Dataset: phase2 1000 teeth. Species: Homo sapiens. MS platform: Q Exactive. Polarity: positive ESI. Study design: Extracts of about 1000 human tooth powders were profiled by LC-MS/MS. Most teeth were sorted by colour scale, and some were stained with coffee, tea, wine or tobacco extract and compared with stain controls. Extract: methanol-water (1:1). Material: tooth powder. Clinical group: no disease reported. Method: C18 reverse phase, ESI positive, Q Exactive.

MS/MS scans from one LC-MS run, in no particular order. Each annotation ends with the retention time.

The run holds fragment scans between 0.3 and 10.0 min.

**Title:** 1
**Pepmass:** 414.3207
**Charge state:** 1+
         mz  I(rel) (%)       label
     84.044          35   C4H6NO+
     95.086           4    C7H11+
    102.055          24  C4H8NO2+
    130.050          91  C5H8NO3+
    148.060         100 C5H10NO4+
    414.319           4 precursor
Call: Putatively Glu-C18:0 (C23H43NO5, [M+H]+): CCCCCCCCCCCCCCCCCC(=O)NC(CCC(=O)O)C(=O)O Chain, branch and double-bond positions are not determined. Eluted at 6.2 min.

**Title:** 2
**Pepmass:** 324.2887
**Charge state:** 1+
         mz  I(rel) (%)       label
     81.070          71     C6H9+
     83.086          55    C6H11+
     85.101          47    C6H13+
     93.070          28     C7H9+
     95.086          69    C7H11+
     97.065          26    C6H9O+
     97.101          60    C7H13+
    107.085          35    C8H11+
    109.101          44    C8H13+
    121.101          44    C9H13+
    135.117          55   C10H15+
    139.112          40   C9H15O+
    149.132          52   C11H17+
    163.148          39   C12H19+
    177.164          29   C13H21+
    247.242         100   C18H31+
    265.252          82  C18H33O+
    324.290          44 precursor
Call: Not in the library, but it fragments like FA 18:1 amide offset by +42.0106 = +C2H2O. Likely C20H37NO2, observed as [M+H]+. Treat the relationship as a lead only. Eluted at 5.7 min.

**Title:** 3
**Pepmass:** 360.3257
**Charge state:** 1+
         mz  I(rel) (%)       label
     85.101           4    C6H13+
     91.925           3
     99.089           2
    105.034           4    C7H5O+
    105.070          91     C8H9+
    122.096          79   C8H12N+
    132.064           3
    163.075          16
    184.889           4
    210.045           3
    329.077           3
    360.326         100 precursor
Call: C24H42NO+; most likely C24H41NO as [M+H]+. No structure assigned. Class: Fatty Acyls. Eluted at 7.1 min.
Possible structures for C24H41NO [M+H]+ (probability): C16 0 N-Acyl 2-phenylethylamine, CCCCCCCCCCCCCCCC(=O)NCCc1ccccc1: 0.30 | other: 0.70

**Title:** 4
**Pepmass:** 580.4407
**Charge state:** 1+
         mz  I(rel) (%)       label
     81.070          17     C6H9+
     83.086           7    C6H11+
     89.060          21   C4H9O2+
     93.070           4
     95.085          14    C7H11+
     97.101           4    C7H13+
     99.044           4
    109.101           9    C8H13+
    123.117           4    C9H15+
    133.086           7  C6H13O3+
    147.117           4
    183.138          21 C11H19O2+
    199.133          27 C11H19O3+
    245.227          12   C18H29+
    263.237           6  C18H31O+
    283.175           4
    307.262         100 C20H35O2+
    325.273          82
Call: C30H62NO9+; most likely C30H58O9 as [M+NH4]+. No structure assigned. Eluted at 5.9 min.
Possible structures for C30H58O9 [M+NH4]+ (probability): CCCCCCC(O)CC=CCCCCCCCC(=O)OCCOCCOCCOCCOCCOCCO (in silico): 0.09 | CCCCCCCCC1OC1CCCCCCCC(=O)OCCOCCOCCOCCOCCOCCO (in silico): 0.03 | other: 0.88

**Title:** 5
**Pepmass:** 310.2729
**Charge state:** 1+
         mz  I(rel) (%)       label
     81.070          10     C6H9+
     83.086          35    C6H11+
     93.070           7     C7H9+
     95.086          10    C7H11+
     97.065           5    C6H9O+
     97.101          35    C7H13+
    107.085           7    C8H11+
    109.101           3
    111.080           5   C7H11O+
    111.117           7    C8H15+
    112.112          12   C7H14N+
    121.101          11    C9H13+
    130.123          25  C7H16NO+
    163.148           5   C12H19+
    181.159         100  C12H21O+
    292.264           7 C19H34NO+
    310.273          92 precursor
Call: The ion is C19H36NO2+. Eluted at 5.9 min.

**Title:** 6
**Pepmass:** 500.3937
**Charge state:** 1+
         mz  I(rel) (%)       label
     83.086          27    C6H11+
     90.055         100  C3H8NO2+
     90.977          30
     95.085          57    C7H11+
     97.101          33    C7H13+
    109.101          75    C8H13+
    123.117          29    C9H15+
    158.964          26
    196.097          24 C10H14NO3+
    203.128          37 C10H19O4+
    214.108          61 C10H16NO4+
    254.139          40 C13H20NO4+
    272.149          35 C13H22NO5+
    311.257          42 C19H35O3+
    365.340          25 C24H45O2+
    464.374          45 C28H50NO4+
    465.354          30
    482.385          52 C28H52NO5+
Call: C28H54NO6+; most likely C28H53NO6 as [M+H]+. No structure assigned. Eluted at 6.9 min.

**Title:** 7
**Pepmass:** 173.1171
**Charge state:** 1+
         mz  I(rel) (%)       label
     81.070           9     C6H9+
     83.086           7    C6H11+
     86.097           3
     91.054           4
     95.085           7    C7H11+
    109.101         100    C8H13+
    119.086           9    C9H11+
    122.019          18
    131.930           2
    137.096           6   C9H13O+
    149.941          10
    150.014          34
    155.107           6  C9H15O2+
    173.120          12
Call: C9H17O3+; most likely C9H16O3 as [M+H]+. No structure assigned. Eluted at 3.8 min.
Possible structures for C9H16O3 [M+H]+ (probability): FA 9:1+1O, O=CCCCCCCCC(=O)O: 0.10 | 8-oxo-nonanoic acid, CC(=O)CCCCCCC(=O)O: 0.09 | other: 0.81

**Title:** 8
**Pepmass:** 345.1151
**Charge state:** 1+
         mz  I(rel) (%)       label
     80.948           6
     82.945           8
     90.977           8
     93.070           5     C7H9+
     95.085           6    C7H11+
     97.010           7
    109.101           5
    120.080           6   C8H10N+
    165.069          35    C13H9+
    199.031           6  C13H8Cl+
    241.101           8   C19H13+
    277.077         100 C19H14Cl+
    302.068           5
    309.188           7
    327.199          26
Call: [M+H]+ of C22H17ClN2: clotrimazole, Clc1ccccc1C(c1ccccc1)(c1ccccc1)n1ccnc1, or an isomer much like it. Class: Triphenyl compounds. Eluted at 3.7 min.
Possible structures for C22H17ClN2 [M+H]+ (probability): clotrimazole, Clc1ccccc1C(c1ccccc1)(c1ccccc1)n1ccnc1: 0.33 | TRA, Clc1ccccc1C(c1ccccc1)(c1ccccc1)n1cccn1: 0.20 | other: 0.47
